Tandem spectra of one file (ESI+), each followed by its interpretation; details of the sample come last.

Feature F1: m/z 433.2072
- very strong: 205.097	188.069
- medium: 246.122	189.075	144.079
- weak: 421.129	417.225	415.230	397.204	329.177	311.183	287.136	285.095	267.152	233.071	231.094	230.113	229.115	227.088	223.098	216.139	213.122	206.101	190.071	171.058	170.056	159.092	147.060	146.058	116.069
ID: C21H29N4O6+; most likely C21H28N4O6 as [M+H]+. No structure assigned. (p = 0.91). Retention time: 82 s.
Peak assignments: m/z 246.122 C13H16N3O2+; m/z 233.071 C15H9N2O+; m/z 230.113 C9H16N3O4+; m/z 229.115 C5H17N4O6+; m/z 216.139 C14H18NO+; m/z 213.122 C10H17N2O3+; m/z 205.097 C11H13N2O2+; m/z 159.092 C10H11N2+

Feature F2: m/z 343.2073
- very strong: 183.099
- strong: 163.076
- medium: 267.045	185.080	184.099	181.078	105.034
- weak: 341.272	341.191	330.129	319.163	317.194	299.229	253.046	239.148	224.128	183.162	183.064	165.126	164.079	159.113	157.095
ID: The ion is C16H32NaO6+. (p = 0.97). Retention time: 92 s.
Peak assignments: m/z 239.148 C10H23O6+; m/z 185.080 C9H13O4+; m/z 183.099 C8H16NaO3+; m/z 163.076 C10H11O2+; m/z 105.034 C7H5O+

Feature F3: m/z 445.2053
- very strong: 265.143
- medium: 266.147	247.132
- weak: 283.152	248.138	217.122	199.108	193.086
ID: C21H32O10, [M+H]+: CC(C=CC1(O)C2(C)COC1(C)CC(OC1OC(CO)C(O)C(O)C1O)C2)=CC(=O)O or an isomer (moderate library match). Retention time: 150 s.
Peak assignments: m/z 265.143 C15H21O4+; m/z 247.132 C15H19O3+; m/z 217.122 C14H17O2+; m/z 193.086 C11H13O3+

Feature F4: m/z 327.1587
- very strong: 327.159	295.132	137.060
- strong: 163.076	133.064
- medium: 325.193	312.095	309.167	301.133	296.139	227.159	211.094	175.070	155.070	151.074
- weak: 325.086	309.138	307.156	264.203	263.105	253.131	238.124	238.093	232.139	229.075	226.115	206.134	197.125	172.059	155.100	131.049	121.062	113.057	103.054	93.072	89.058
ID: The ion is C20H23O4+. (p = 1.00). Retention time: 178 s.
Chance of each structure for C20H26O6 [M+H-2H2O]+: Secoisolariciresinol, COc1cc(CC(CO)C(CO)Cc2ccc(O)c(OC)c2)ccc1O: 0.30; none of these: 0.70
Peak assignments: m/z 327.159 C20H23O4+ precursor; m/z 296.139 C19H20O3+•; m/z 295.132 C19H19O3+ loss of CH4O; m/z 263.105 C18H15O2+ loss of C2H8O2; m/z 163.076 C10H11O2+; m/z 155.070 C8H11O3+; m/z 137.060 C8H9O2+; m/z 133.064 C9H9O+; m/z 131.049 C9H7O+; m/z 103.054 C8H7+

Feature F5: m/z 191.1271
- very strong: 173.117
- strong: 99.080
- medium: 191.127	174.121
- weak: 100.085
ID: C9H19O4+; most likely C9H18O4 as [M+H]+. No structure assigned. Class: Glycerolipids. (p = 0.99). Retention time: 193 s.
Chance of each structure for C9H18O4 [M+H]+: [(2R)-2,3-dihydroxypropyl] hexanoate, CCCCCC(=O)OCC(O)CO: 0.48; none of these: 0.52
Peak assignments: m/z 191.127 C9H19O4+ precursor; m/z 173.117 C9H17O3+ loss of H2O; m/z 99.080 C6H11O+ loss of C3H8O3

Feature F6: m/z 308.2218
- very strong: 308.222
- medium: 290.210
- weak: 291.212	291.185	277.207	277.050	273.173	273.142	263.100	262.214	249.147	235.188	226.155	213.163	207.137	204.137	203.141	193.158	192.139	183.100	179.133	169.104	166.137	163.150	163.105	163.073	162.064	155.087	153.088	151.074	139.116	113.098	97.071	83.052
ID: C18H30NO3+; most likely C18H29NO3 as [M+H]+. No structure assigned. (p = 0.91). Retention time: 223 s.
Chance of each structure for C18H29NO3 [M+H]+: O=C(O)CC1(CN2CC3(CCCCC3)CC2=O)CCCCC1: 0.38; none of these: 0.62
Peak assignments: m/z 308.222 C18H30NO3+ precursor; m/z 290.210 C18H28NO2+ loss of H2O; m/z 249.147 C15H21O3+ loss of C3H9N; m/z 213.163 C16H21+ loss of C2H9NO3; m/z 207.137 C13H19O2+; m/z 204.137 C13H18NO+; m/z 203.141 C14H19O+; m/z 192.139 C12H18NO+; m/z 183.100 C10H15O3+; m/z 151.074 C9H11O2+

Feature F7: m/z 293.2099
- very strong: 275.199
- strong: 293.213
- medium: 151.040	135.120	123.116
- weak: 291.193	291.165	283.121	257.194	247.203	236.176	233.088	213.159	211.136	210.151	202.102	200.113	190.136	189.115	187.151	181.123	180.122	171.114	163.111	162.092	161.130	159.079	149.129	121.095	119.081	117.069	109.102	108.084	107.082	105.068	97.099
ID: The ion is C18H29O3+. (p = 0.99). Retention time: 238 s.
Peak assignments: m/z 293.213 C18H29O3+ precursor; m/z 275.199 C18H27O2+ loss of H2O; m/z 163.111 C11H15O+; m/z 159.079 C11H11O+; m/z 123.116 C9H15+; m/z 117.069 C9H9+

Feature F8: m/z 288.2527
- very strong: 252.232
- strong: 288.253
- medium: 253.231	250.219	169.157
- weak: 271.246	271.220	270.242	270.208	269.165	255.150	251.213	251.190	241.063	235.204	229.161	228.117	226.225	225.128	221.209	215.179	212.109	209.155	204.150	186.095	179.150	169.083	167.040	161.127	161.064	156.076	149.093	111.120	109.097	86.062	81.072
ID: The ion is C16H34NO3+. (p = 0.98). Retention time: 258 s.
Peak assignments: m/z 288.253 C16H34NO3+ precursor; m/z 270.242 C16H32NO2+ loss of H2O; m/z 252.232 C16H30NO+ loss of 2 H2O

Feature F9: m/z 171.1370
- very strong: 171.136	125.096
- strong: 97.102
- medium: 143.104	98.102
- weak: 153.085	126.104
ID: C10H19O2+; most likely C10H18O2 as [M+H]+. No structure assigned. (p = 0.96). Retention time: 258 s.
Peak assignments: m/z 171.136 C10H19O2+ precursor; m/z 125.096 C8H13O+ loss of C2H6O

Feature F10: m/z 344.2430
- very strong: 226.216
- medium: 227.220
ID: Best ion formula, uncertain: C18H34NO5+. (p = 0.81). Retention time: 271 s.
Chance of each structure for C18H33NO5 [M+H]+: O=C(CCCCO)CCCCC=CCCC1NC(CO)C(O)C1O: 0.14; O=C(CCCO)CCCCCC=CCCC1NC(CO)C(O)C1O: 0.06; O=C(CCCO)CCCCCCCCCC1=NC(CO)C(O)C1O: 0.05; none of these: 0.75
Peak assignments: m/z 226.216 C14H28NO+

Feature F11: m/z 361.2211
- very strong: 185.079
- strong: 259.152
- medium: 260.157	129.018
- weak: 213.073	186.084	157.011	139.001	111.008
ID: Neutral formula C18H32O7 ([M+H]+); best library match Tributyl citrate, SMILES CCCCOC(=O)CC(O)(CC(=O)OCCCC)C(=O)OCCCC. Retention time: 381 s.
Peak assignments: m/z 259.152 C13H23O5+; m/z 129.018 C5H5O4+; m/z 111.008 C5H3O3+

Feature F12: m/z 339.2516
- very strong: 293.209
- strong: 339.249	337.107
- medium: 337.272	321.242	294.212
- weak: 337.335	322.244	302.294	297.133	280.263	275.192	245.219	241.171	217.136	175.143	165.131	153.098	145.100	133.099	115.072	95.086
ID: The ion is C20H35O4+. (p = 0.93). Retention time: 409 s.
Peak assignments: m/z 339.249 C20H35O4+ precursor; m/z 321.242 C20H33O3+ loss of H2O; m/z 293.209 C18H29O3+ loss of C2H6O; m/z 95.086 C7H11+

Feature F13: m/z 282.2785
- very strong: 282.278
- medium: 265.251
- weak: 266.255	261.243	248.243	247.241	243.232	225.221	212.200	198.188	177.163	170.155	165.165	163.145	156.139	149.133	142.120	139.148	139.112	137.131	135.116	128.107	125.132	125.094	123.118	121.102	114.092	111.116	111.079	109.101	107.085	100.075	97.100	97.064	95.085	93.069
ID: [M+H]+ of FA 18:1 amide, C18H35NO. (p = 1.00). Retention time: 437 s.
Peak assignments: m/z 282.278 C18H36NO+ precursor; m/z 265.251 C18H33O+ loss of NH3; m/z 247.241 C18H31+ loss of H2O + NH3; m/z 225.221 C15H29O+ loss of C3H7N; m/z 212.200 C13H26NO+ loss of C5H10; m/z 156.139 C9H18NO+; m/z 149.133 C11H17+; m/z 139.148 C10H19+; m/z 139.112 C9H15O+; m/z 135.116 C10H15+; m/z 128.107 C7H14NO+; m/z 125.132 C9H17+; m/z 121.102 C9H13+; m/z 114.092 C6H12NO+; m/z 111.116 C8H15+; m/z 111.079 C7H11O+; m/z 109.101 C8H13+; m/z 107.085 C8H11+; m/z 100.075 C5H10NO+; m/z 97.064 C6H9O+; m/z 95.085 C7H11+; m/z 93.069 C7H9+

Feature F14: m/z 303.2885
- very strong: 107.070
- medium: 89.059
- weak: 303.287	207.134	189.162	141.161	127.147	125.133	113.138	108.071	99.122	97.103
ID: C18H39O3+; most likely C18H38O3 as [M+H]+. No structure assigned. (p = 0.95). Retention time: 447 s.
Chance of each structure for C18H38O3 [M+H]+: 2-(2-tetradecoxyethoxy)ethanol, CCCCCCCCCCCCCCOCCOCCO: 0.52; none of these: 0.48
Peak assignments: m/z 303.287 C18H39O3+ precursor; m/z 127.147 C9H19+; m/z 107.070 C4H11O3+

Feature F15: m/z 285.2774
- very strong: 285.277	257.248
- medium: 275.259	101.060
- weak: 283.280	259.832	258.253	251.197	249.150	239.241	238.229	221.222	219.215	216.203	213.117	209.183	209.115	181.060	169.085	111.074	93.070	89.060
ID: [M+H]+ of C18H36O2: ethyl hexadecanoate, CCCCCCCCCCCCCCCC(=O)OCC, or an isomer much like it. (p = 0.93). Retention time: 527 s.
Chance of each structure for C18H36O2 [M+H]+: ethyl hexadecanoate, CCCCCCCCCCCCCCCC(=O)OCC: 0.43; stearic acid, CCCCCCCCCCCCCCCCCC(=O)O: 0.12; none of these: 0.45
Peak assignments: m/z 285.277 C18H37O2+ precursor; m/z 257.248 C16H33O2+ loss of C2H4; m/z 101.060 C5H9O2+; m/z 93.070 C7H9+

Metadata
Instrument: maXis
Run details: run type: blank
Study: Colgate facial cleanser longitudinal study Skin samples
